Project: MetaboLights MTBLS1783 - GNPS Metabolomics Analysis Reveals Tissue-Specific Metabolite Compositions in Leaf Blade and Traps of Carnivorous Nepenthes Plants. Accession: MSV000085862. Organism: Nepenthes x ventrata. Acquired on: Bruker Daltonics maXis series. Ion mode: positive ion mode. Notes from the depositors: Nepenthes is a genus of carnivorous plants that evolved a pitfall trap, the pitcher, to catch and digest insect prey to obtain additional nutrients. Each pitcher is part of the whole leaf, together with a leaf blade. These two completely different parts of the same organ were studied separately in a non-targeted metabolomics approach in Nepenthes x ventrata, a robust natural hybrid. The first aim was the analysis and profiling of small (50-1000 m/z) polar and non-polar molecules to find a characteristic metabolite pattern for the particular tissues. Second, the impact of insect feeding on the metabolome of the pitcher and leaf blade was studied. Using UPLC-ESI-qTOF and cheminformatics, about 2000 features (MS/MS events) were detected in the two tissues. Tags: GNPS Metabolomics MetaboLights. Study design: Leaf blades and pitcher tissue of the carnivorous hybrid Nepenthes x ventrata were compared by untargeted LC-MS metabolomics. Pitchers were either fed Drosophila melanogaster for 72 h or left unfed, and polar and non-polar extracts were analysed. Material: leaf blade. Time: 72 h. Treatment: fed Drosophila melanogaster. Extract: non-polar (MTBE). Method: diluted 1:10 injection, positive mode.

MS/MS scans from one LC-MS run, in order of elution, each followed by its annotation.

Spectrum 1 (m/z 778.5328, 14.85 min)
50.972:3;69.070:6 <C5H9+>;86.093:4;89.058:4;124.999:11 <C2H6O4P+>;133.089:7;158.964:5;184.073:100 <C5H15NO4P+>;185.076:7;210.030:4 <C9H9NO3P+>;226.947:7;232.933:4;240.965:4;436.934:4;440.335:4 <C25H46NO5+>;480.242:5;520.131:4
Annotation: Fragments are those of a phosphatidylcholine. Mass fits PC 36:6, C44H76NO8P, as [M+H]+.

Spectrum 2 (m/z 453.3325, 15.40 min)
60.044:6;73.063:4;165.085:3;187.036:100 <C9H8NaO3+>;188.041:8;189.038:4;199.083:4;206.056:3;227.195:4;239.148:4;256.939:3;371.224:5;453.333:89 <C28H46NaO3+ (precursor)>
Annotation: Ion formula C28H46NaO3+; adduct and structure open. Another ion of the same compound would help confirm this.

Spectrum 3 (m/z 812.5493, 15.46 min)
71.085:7 <C5H11+>;85.101:7 <C6H13+>;89.059:3;95.086:5 <C7H11+>;97.101:3;109.101:5 <C8H13+>;123.118:4;148.989:4 <C4H5O4S+>;151.002:4;191.001:3;239.239:14;313.273:100 <C19H37O3+>;314.277:33;314.330:3;331.282:6 <C19H39O4+>;384.211:4;539.284:7 <C25H47O10S+>;541.286:3;551.503:19 <C35H67O4+>;552.506:10;699.448:4;706.487:3
Annotation: [M+NH4]+ of SQDG 16:0_16:0, C41H78O12S (rule-based lipid annotation).

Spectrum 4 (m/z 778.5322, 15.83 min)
73.063:5 <C4H9O+>;86.095:7 <C5H12N+>;104.108:4;146.981:33 <C2H5NaO4P+>;148.986:4;184.074:100;216.920:3;573.481:3;574.488:3;595.463:16;719.471:6;778.531:10 <C42H78NNaO8P+ (precursor)>
Annotation: Ion formula C42H78NNaO8P+; adduct and structure open.

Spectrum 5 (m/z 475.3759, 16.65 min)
57.070:13 <C4H9+>;74.097:10;78.047:6;83.083:7;87.044:12 <C4H7O2+>;89.035:11;93.069:11 <C7H9+>;107.051:7;117.034:8 <C8H5O+>;145.029:66 <C9H5O2+>;149.023:12 <C8H5O3+>;149.058:26 <C9H9O2+>;162.089:9;167.028:8;169.101:8 <C13H13+>;177.054:100 <C10H9O3+>;177.077:11;177.122:10;178.058:15;179.105:7 <C11H15O2+>;195.066:30 <C10H11O4+>;199.141:10
Annotation: Ion C30H51O4+, likely [M+H]+ of C30H50O4; structure open. Likely class: Cinnamic acids and derivatives.
Candidates for C30H50O4 [M+H]+, with the chance of each: icosyl (E)-3-(4-hydroxy-3-methoxyphenyl)prop-2-enoate, CCCCCCCCCCCCCCCCCCCCOC(=O)C=Cc1ccc(O)c(OC)c1, p=0.48; other, p=0.52

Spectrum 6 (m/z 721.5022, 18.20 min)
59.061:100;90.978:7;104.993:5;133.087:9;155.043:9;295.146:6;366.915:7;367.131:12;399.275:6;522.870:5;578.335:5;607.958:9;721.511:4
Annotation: Not annotated.

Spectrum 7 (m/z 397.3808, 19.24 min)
67.058:17;71.086:29 <C5H11+>;81.071:35;85.101:21 <C6H13+>;91.053:18 <C7H7+>;93.070:40 <C7H9+>;95.085:49 <C7H11+>;97.100:18 <C7H13+>;105.070:47 <C8H9+>;107.085:25 <C8H11+>;109.101:75 <C8H13+>;119.086:17 <C9H11+>;133.101:21 <C10H13+>;135.117:63 <C10H15+>;147.115:53 <C11H15+>;149.132:25 <C11H17+>;151.147:21 <C11H19+>;161.131:62 <C12H17+>;175.147:27 <C13H19+>;247.242:19 <C18H31+>;299.280:18;397.384:100 <C29H49+ (precursor)>
Annotation: Ion formula C29H49+; adduct and structure open. Likely class: Steroids and steroid derivatives.
Candidates for C29H52O2 [M+H-2H2O]+, with the chance of each: CCC(CCC(C)C1CCC2C3CCC4CC(O)CCC4(C)C3CC(O)C12C)C(C)C, p=0.06; Stigmastane-3,6-diol, CCC(CCC(C)C1CCC2C3CC(O)C4CC(O)CCC4(C)C3CCC12C)C(C)C, p=0.05; other, p=0.89

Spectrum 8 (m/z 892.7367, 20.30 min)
59.061:13;85.065:12 <C5H9O+>;107.091:16;109.100:13 <C8H13+>;117.068:11 <C9H9+>;125.132:12 <C9H17+>;133.100:14 <C10H13+>;135.115:26 <C10H15+>;137.132:16 <C10H17+>;147.118:15 <C11H15+>;148.118:13;150.136:15;163.150:24;193.160:14;243.207:13;263.236:24 <C18H31O+>;337.268:14;595.470:34 <C39H63O4+>;596.479:25 <C39H64O4+•>;597.488:100 <C39H65O4+>;598.497:41 <C39H66O4+•>;892.737:12 <C57H98NO6+ (precursor)>
Annotation: [M+NH4]+ of TG 54:8, C57H94O6 (rule-based lipid annotation).
